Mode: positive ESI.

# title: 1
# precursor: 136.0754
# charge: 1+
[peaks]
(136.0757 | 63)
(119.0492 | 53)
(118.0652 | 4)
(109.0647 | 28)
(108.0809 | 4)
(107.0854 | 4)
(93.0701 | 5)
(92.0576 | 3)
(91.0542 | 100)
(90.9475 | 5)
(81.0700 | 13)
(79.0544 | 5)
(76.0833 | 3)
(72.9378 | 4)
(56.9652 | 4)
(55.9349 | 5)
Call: Ion formula C8H10NO+; adduct and structure open. tR 1.2 min.
Peaks: 79.0544 C6H7+ (loss of C2H3NO); 81.0700 C6H9+ (loss of C2HNO); 91.0542 C7H7+ (loss of CH3NO); 93.0701 C7H9+ (loss of HNCO); 109.0647 C7H9O+ (loss of HCN); 118.0652 C8H8N+ (loss of H2O); 119.0492 C8H7O+ (loss of NH3); 136.0757 C8H10NO+ precursor

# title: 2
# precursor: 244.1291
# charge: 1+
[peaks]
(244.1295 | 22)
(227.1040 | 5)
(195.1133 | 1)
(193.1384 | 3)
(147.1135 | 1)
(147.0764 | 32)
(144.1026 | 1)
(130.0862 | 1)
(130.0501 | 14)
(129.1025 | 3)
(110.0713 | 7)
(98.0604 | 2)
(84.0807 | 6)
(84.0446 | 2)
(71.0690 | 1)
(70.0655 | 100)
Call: Ion formula C10H18N3O4+; adduct and structure open. Class: Carboxylic acids and derivatives. tR 0.8 min.
Peaks: 70.0655 C4H8N+ (loss of C6H10N2O4); 84.0807 C5H10N+ (loss of C5H8N2O4); 110.0713 C5H8N3+ (loss of C5H10O4); 130.0501 C5H8NO3+ (loss of C5H10N2O); 147.0764 C5H11N2O3+ (loss of C5H7NO); 227.1040 C10H15N2O4+ (loss of NH3); 244.1295 C10H18N3O4+ precursor

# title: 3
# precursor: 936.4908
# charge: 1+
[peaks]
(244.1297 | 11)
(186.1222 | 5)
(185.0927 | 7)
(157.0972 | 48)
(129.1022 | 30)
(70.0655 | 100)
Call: Unknown. tR 0.6 min.

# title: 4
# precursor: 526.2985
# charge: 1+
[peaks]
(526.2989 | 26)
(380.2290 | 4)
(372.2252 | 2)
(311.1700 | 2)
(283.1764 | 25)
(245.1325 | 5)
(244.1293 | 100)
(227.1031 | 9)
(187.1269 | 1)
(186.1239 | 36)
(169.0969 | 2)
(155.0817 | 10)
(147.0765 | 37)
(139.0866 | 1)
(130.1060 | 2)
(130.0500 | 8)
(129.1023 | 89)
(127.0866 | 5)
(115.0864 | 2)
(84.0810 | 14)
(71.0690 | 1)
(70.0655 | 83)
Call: Likely formula C23H39N7O7 ([M+H]+, ion C23H40N7O7+). tR 0.9 min.
Chance of each structure for C23H39N7O7 [M+H]+: NCCCCC(NC(=O)CNC(=O)C1CCCN1)C(=O)N1CCCC1C(=O)NC(CCC(N)=O)C(=O)O (in silico), p=17%; NCCCCC(NC(=O)C1CCCN1C(=O)CN)C(=O)N1CCCC1C(=O)NC(CCC(N)=O)C(=O)O (in silico), p=3%; something else, p=80%
Peaks: 70.0655 C4H8N+; 84.0810 C5H10N+; 127.0866 C6H11N2O+; 129.1023 C6H13N2O+; 130.0500 C5H8NO3+; 147.0765 C5H11N2O3+; 155.0817 C7H11N2O2+; 186.1239 C8H16N3O2+; 244.1293 C10H18N3O4+; 526.2989 C23H40N7O7+ precursor

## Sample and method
Organism or sample type: Homo sapiens
Instrument: Q Exactive
Material: saliva
Extract: 80% methanol
Time: 16:00 h
Data set: SEED - Saliva Dataset
Repository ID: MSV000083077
